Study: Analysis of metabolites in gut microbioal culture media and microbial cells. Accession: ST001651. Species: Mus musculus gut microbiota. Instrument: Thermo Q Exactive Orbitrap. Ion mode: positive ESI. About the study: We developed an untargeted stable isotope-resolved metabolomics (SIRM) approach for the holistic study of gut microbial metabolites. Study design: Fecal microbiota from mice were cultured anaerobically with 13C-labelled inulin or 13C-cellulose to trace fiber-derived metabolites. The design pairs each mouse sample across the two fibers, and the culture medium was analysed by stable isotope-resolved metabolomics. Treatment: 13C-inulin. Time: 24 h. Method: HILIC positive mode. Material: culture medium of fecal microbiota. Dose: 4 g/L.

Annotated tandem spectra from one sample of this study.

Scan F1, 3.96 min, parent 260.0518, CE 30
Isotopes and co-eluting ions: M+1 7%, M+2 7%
strong (>30%): 123.0792 [C6H9N3+•]
medium (5-30%): 70.0658 [C4H8N+] 124.0824 136.0756 [C8H10NO+] 260.0517 [C9H14N3O2S2+ (precursor)]
weak (<5%): 72.0815 86.0969 107.0493 120.0389 120.0809 132.1019 155.0813 213.1230 233.1282
Precursor ion composition C9H14N3O2S2+; no structure assigned.

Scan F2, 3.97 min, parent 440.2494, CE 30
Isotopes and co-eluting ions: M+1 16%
strong (>30%): 70.0658 [C4H8N+] 213.1230 [C10H17N2O3+]
medium (5-30%): 86.0969 [C5H12N+] 116.0708 [C5H10NO2+] 200.1391 [C9H18N3O2+] 214.1265
weak (<5%): 72.0814 118.0864 132.1019 155.1176 183.1127 229.1543 341.2015 342.2048
C20H34N5O6+; most likely C20H33N5O6 as [M+H]+. No structure assigned. Class: Polypeptides.
Ranked candidates for C20H33N5O6 [M+H]+: 0.15 CCC(C)C(NC(=O)C(N)CC(N)=O)C(=O)N1CCCC1C(=O)N1CCCC1C(=O)O (in silico); 0.85 something else

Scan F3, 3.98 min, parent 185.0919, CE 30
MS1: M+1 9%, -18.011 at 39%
strong (>30%): 70.0659 [C4H8N+] 139.0865 [C7H11N2O+ loss of CH2O2] 167.0813 [C8H11N2O2+ loss of H2O] 185.0918 [C8H13N2O3+ (precursor)]
medium (5-30%): 60.0453 [C2H6NO+] 84.0449 [C4H6NO+] 88.0583 97.0763 [C5H9N2+ loss of C3H4O3] 126.0550 [C6H8NO2+ loss of C2H5NO] 140.0705 [C7H10NO2+ loss of CH3NO] 140.1068 149.0708 [C8H9N2O+ loss of 2 H2O] 157.0970 [C7H13N2O2+ loss of CO] 183.1126
C8H13N2O3+; most likely C8H12N2O3 as [M+H]+. No structure assigned.

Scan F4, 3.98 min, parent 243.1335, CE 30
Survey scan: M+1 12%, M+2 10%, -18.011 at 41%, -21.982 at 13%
strong (>30%): 86.0969 [C5H12N+] 129.0658 [C5H9N2O2+] 144.1017 [C7H14NO2+ loss of C4H5NO2] 197.1282 [C10H17N2O2+ loss of CH2O2] 225.1230 [C11H17N2O3+ loss of H2O]
medium (5-30%): 70.0659 [C4H8N+] 72.0815 [C4H10N+] 84.0449 [C4H6NO+] 84.0813 [C5H10N+] 120.0389 142.0320 198.1317 210.0871 241.1544
C11H19N2O4+; most likely C11H18N2O4 as [M+H]+. No structure assigned.

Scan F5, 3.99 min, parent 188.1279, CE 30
strong (>30%): 86.0969 [C5H12N+] 130.0862 [C6H12NO2+ loss of C3H6O] 142.0861 [C7H12NO2+ loss of C2H6O]
medium (5-30%): 70.0658 [C4H8N+] 72.0815 [C4H10N+] 84.0813 [C5H10N+] 102.0916 [C5H12NO+ loss of C4H6O2] 115.0867 126.0549 [C6H8NO2+ loss of C3H10O] 130.0651 142.1225 [C8H16NO+ loss of CH2O2] 143.1177 144.0112 162.0547
C9H18NO3+; most likely C9H17NO3 as [M+H]+. No structure assigned.
